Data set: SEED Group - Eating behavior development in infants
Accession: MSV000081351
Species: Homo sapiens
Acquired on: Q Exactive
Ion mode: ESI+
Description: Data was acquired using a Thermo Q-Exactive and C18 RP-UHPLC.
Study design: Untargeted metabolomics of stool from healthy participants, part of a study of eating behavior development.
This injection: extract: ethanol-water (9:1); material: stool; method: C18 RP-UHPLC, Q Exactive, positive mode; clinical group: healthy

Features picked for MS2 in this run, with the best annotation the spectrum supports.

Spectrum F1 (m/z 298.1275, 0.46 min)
91.0541|19% "C7H7+"
120.0807|47% "C8H10N+ loss of C6H10O6"
130.0650|14% "C9H8N+ loss of C5H12O6"
131.0576|18%
132.0806|23% "C9H10N+ loss of C5H10O6"
144.0807|13% "C10H10N+ loss of C4H10O6"
152.0567|31%
156.0807|17% "C11H10N+ loss of C3H10O6"
198.0911|17% "C13H12NO+ loss of CH8O5"
216.1020|20% "C13H14NO2+ loss of CH6O4"
234.1123|100% "C13H16NO3+ loss of CH2O2 + H2O"
252.1228|13% "C13H18NO4+ loss of CH2O2"
262.1070|89% "C14H16NO4+ loss of 2 H2O"
280.1173|86% "C14H18NO5+ loss of H2O"
Assignment: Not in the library, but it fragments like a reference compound (O=CC(NC(Cc1ccccc1)C(=O)O)C(O)C(O)C(O)CO) offset by -30.0106 = -CH2O. Ion C14H20NO6+, neutral C14H19NO6. The formula is firmer than the structure.

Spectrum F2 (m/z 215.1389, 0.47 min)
70.0654|13% "C4H8N+ pyrrolinium (proline/pyrrolidine immonium)"
72.0810|52% "C4H10N+ valine immonium"
116.0705|100% "C5H10NO2+ loss of C5H9NO"
215.1399|9% "C10H19N2O3+ precursor"
Assignment: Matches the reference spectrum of Valylproline. Formula C10H18N2O3, ion [M+H]+, structure CC(C)C(N)C(=O)N1CCCC1C(=O)O.

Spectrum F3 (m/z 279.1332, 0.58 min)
70.0654|16% "C4H8N+ pyrrolinium (proline/pyrrolidine immonium)"
86.0964|4% "C5H12N+ loss of C9H7NO4"
116.0705|100% "C5H10NO2+ loss of C9H9NO2"
119.0491|6% "C8H7O+ loss of C6H12N2O3"
136.0756|92% "C8H10NO+ tyrosine immonium"
145.0734|5%
214.1436|14%
242.1384|10%
260.1488|13%
279.1331|13% "C14H19N2O4+ precursor"
Assignment: [M+H]+ of tyrosyl-proline (C14H18N2O4); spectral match. NC(Cc1ccc(O)cc1)C(=O)N1CCCC1C(=O)O

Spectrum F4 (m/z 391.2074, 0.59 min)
70.0654|21% "C4H8N+"
81.0335|11% "C5H5O+"
149.0233|15% "C8H5O3+"
178.0859|4% "C10H12NO2+"
196.0966|12% "C10H14NO3+ loss of C7H17NO5"
214.1072|15% "C10H16NO4+ loss of C7H15NO4"
229.1544|18% "C11H21N2O3+ loss of C6H10O5"
232.1179|5% "C10H18NO5+ loss of C7H13NO3"
307.1645|8% "C16H23N2O4+ loss of CH8O4"
355.1862|100% "C17H27N2O6+ loss of 2 H2O"
356.1896|8%
373.1967|17% "C17H29N2O7+ loss of H2O"
391.2067|6% "C17H31N2O8+ precursor"
Assignment: C17H31N2O8+; most likely C17H30N2O8 as [M+H]+. No structure assigned.
Chance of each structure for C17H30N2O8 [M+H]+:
- 0.06 CC(C)CC(NC(=O)C1CCCN1CC(=O)C(O)C(O)C(O)CO)C(=O)O (in silico)
- 0.05 CCC(C)C(NC(=O)C1CCCN1CC(=O)C(O)C(O)C(O)CO)C(=O)O (in silico)
- 0.89 something else

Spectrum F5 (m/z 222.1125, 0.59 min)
60.0448|4% "C2H6NO+ loss of C10H10O2"
84.9597|4%
119.0729|7%
120.0807|22% "C8H10N+ loss of C4H6O3"
130.0650|4% "C9H8N+ loss of C3H8O3"
158.0964|24% "C11H12N+ loss of CH2O2 + H2O"
176.1069|100% "C11H14NO+ loss of CH2O2"
176.9805|7%
177.1104|6%
198.9684|5%
199.9965|6%
204.0479|5%
204.0872|10%
222.1159|6%
Assignment: C12H16NO3+; most likely C12H15NO3 as [M+H]+. No structure assigned.

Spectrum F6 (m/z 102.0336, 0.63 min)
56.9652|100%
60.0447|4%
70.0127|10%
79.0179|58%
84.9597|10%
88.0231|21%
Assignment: Unknown.

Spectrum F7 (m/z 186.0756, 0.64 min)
56.9652|81%
74.9755|15%
84.0444|38% "C4H6NO+ loss of C4H6O3"
84.9597|29%
98.0599|17% "C5H8NO+ loss of C3H4O3"
124.0392|12% "C6H6NO2+ loss of C2H6O2"
126.0548|100% "C6H8NO2+ loss of C2H4O2"
126.0911|13%
144.0654|30% "C6H10NO3+ loss of C2H2O"
144.9808|16%
162.9913|51%
168.0653|10% "C8H10NO3+ loss of H2O"
181.0018|9%
186.0760|11% "C8H12NO4+ precursor"
Assignment: The ion is C8H12NO4+.

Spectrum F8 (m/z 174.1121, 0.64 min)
56.9652|11%
70.0654|18% "C4H8N+ loss of C4H8O3"
73.0286|8% "C3H5O2+ loss of C5H11NO"
74.0602|12% "C3H8NO+ loss of C5H8O2"
84.0808|8% "C5H10N+ loss of C3H6O3"
84.9597|11%
86.0964|15% "C5H12N+ loss of C3H4O3"
87.0440|68% "C4H7O2+ loss of C4H9NO"
88.0756|100% "C4H10NO+ loss of C4H6O2"
103.0627|14%
128.0704|8% "C6H10NO2+ loss of C2H6O"
128.1068|7% "C7H14NO+ loss of CH2O2"
156.1019|6% "C8H14NO2+ loss of H2O"
174.1124|16% "C8H16NO3+ precursor"
Assignment: The ion is C8H16NO3+.

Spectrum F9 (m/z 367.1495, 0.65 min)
85.0284|18% "C4H5O2+"
130.0650|30% "C9H8N+"
132.0807|20% "C9H10N+"
144.0806|39% "C10H10N+"
146.0599|44% "C9H8NO+"
156.0808|33% "C11H10N+"
188.0704|100% "C11H10NO2+ loss of C6H13NO5"
202.0868|17% "C12H12NO2+ loss of C5H11NO5"
229.0969|94% "C13H13N2O2+ loss of C4H10O5"
258.1118|23% "C15H16NO3+ loss of C2H7NO4"
276.1221|29% "C15H18NO4+ loss of C2H5NO3"
331.1282|20%
332.1118|48% "C17H18NO6+ loss of H2O + NH3"
349.1388|46%
Assignment: [M+H]+ of C17H22N2O7. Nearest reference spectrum 1-beta-D-Glucopyranosyl-L-tryptophan, NC(Cc1cn(C2OC(CO)C(O)C(O)C2O)c2ccccc12)C(=O)O; the fit is partial, so an isomer is as likely. (Nucleosides, nucleotides, and analogues > Nucleoside and nucleotide analogues)

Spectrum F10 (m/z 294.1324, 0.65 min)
57.0339|11% "C3H5O+"
85.0284|11% "C4H5O2+"
87.0314|14%
91.0541|29% "C7H7+"
120.0807|65% "C8H10N+ loss of C7H10O5"
130.0650|29% "C9H8N+ loss of C6H12O5"
132.0806|37% "C9H10N+ loss of C6H10O5"
145.0734|42%
174.0912|22% "C11H12NO+ loss of C4H8O4"
212.1070|12% "C14H14NO+ loss of CH6O4"
248.1278|100% "C14H18NO3+ loss of CH2O2"
258.1114|11% "C15H16NO3+ loss of 2 H2O"
276.1219|100% "C15H18NO4+ loss of H2O"
294.1324|58% "C15H20NO5+ precursor"
Assignment: The ion is C15H20NO5+.

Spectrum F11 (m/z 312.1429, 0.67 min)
91.0541|18% "C7H7+"
120.0806|43% "C8H10N+ loss of C7H12O6"
130.0650|18% "C9H8N+ loss of C6H14O6"
132.0806|23% "C9H10N+ loss of C6H12O6"
145.0732|29%
166.0861|9% "C9H12NO2+ loss of C6H10O4"
174.0911|17% "C11H12NO+ loss of C4H10O5"
212.1066|9% "C14H14NO+ loss of CH8O5"
248.1277|87% "C14H18NO3+ loss of CH2O2 + H2O"
258.1120|10% "C15H16NO3+ loss of 3 H2O"
266.1379|12% "C14H20NO4+ loss of CH2O2"
276.1223|100% "C15H18NO4+ loss of 2 H2O"
277.1258|8%
294.1328|95% "C15H20NO5+ loss of H2O"
Assignment: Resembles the [M+H]+ spectrum of a known compound (O=CC(NC(Cc1ccccc1)C(=O)O)C(O)C(O)C(O)CO, m/z 328.1391); the precursor differs by -O. Ion C15H22NO6+, neutral C15H21NO6. The scaffold is a hypothesis.

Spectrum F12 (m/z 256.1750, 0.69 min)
89.0596|100% "C4H9O2+ loss of C6H17NO4"
133.0858|58%
151.0964|5%
177.1119|8% "C8H17O4+ loss of C2H9NO2"
239.1487|50%
Assignment: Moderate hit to pentaethylene glycol, OCCOCCOCCOCCOCCO; C10H22O6 as [M+NH4]+. The formula is firmer than the structure.

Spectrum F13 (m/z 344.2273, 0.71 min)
70.0655|12%
72.0810|14%
86.0966|14%
87.0441|13% "C4H7O2+"
89.0597|100% "C4H9O2+"
116.0705|24%
133.0858|56%
171.1125|6%
177.1120|14% "C8H17O4+ loss of C6H17NO4"
183.1125|9%
197.1281|6%
293.0251|9%
299.0774|9%
327.2005|21% "C14H31O8+ loss of NH3"
Assignment: The ion is C14H34NO8+. Likely class: Organooxygen compounds.

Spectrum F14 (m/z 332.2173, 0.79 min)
72.0810|68% "C4H10N+"
86.0964|100% "C5H12N+"
120.0654|5% "C4H10NO3+"
169.0971|4% "C8H13N2O2+ loss of C7H17NO3"
185.1647|79% "C10H21N2O+ loss of C5H9NO4"
186.1232|7% "C8H16N3O2+ loss of C7H14O3"
187.1077|21% "C8H15N2O3+ loss of C7H15NO2"
201.1230|6% "C9H17N2O3+ loss of C6H13NO2"
213.1596|28% "C11H21N2O2+ loss of C4H9NO3"
231.0841|7%
239.1390|5% "C12H19N2O3+ loss of C3H11NO2"
314.2074|5% "C15H28N3O4+ loss of H2O"
Assignment: C15H30N3O5+; most likely C15H29N3O5 as [M+H]+. No structure assigned.
Chance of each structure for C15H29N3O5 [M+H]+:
- 0.09 Leu-Val-Thr, CC(C)CC(N)C(=O)NC(C(=O)NC(C(=O)O)C(C)O)C(C)C
- 0.03 Ile-Val-Thr, CCC(C)C(N)C(=O)NC(C(=O)NC(C(=O)O)C(C)O)C(C)C
- 0.88 something else

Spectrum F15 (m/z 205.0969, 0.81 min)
118.0649|10% "C8H8N+ loss of C3H5NO2"
132.0806|5% "C9H10N+ loss of C2H3NO2"
144.0807|14% "C10H10N+ loss of CH3NO2"
146.0599|86% "C9H8NO+ loss of C2H5NO"
147.0634|4%
159.0916|9% "C10H11N2+ loss of CH2O2"
170.0599|5% "C11H8NO+ loss of H2O + NH3"
188.0704|100% "C11H10NO2+ loss of NH3"
189.0737|6%
Assignment: Level 2: Tryptophan | C11H12N2O2 | [M+H]+ | NC(Cc1c[nH]c2ccccc12)C(=O)O Ambiguous: O=C(O)CNCc1c[nH]c2ccccc12 fits too. (Organoheterocyclic compounds > Indoles and derivatives)

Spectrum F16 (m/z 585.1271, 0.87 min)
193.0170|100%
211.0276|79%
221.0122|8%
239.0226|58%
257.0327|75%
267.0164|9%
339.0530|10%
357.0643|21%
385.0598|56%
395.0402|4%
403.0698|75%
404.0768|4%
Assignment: Not annotated.

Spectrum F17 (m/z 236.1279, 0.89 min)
55.9348|4%
62.9820|6%
91.0542|4% "C7H7+ loss of C6H11NO3"
119.0729|18% "C8H9N+•"
172.1119|10% "C12H14N+ loss of CH2O2 + H2O"
190.1225|100% "C12H16NO+ loss of CH2O2"
191.1259|6%
213.9225|12%
236.1277|16% "C13H18NO3+ precursor"
Assignment: C13H18NO3+; most likely C13H17NO3 as [M+H]+. No structure assigned.
Chance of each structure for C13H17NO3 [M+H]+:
- 0.19 CC(=O)C(C)NC(Cc1ccccc1)C(=O)O (in silico)
- 0.81 something else

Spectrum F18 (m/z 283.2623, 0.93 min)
57.0703|23% "C4H9+"
69.0701|18% "C5H9+"
71.0858|16% "C5H11+"
81.0700|13% "C6H9+"
83.0856|16% "C6H11+"
89.0597|100%
95.0854|14% "C7H11+ loss of C11H24O2"
97.1011|14% "C7H13+ loss of C11H22O2"
121.1010|12% "C9H13+ loss of C9H22O2"
133.0859|48%
135.1167|12% "C10H15+ loss of C8H20O2"
151.0390|98%
208.9895|19%
239.1488|19%
Assignment: The ion is C18H35O2+.

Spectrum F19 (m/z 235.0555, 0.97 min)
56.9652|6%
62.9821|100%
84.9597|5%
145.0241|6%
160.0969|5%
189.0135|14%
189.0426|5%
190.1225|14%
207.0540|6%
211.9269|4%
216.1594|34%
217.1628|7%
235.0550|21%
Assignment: Unknown.

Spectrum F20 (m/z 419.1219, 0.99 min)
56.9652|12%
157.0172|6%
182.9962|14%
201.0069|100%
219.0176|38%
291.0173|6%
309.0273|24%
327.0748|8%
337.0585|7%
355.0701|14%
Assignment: No confident match or formula.
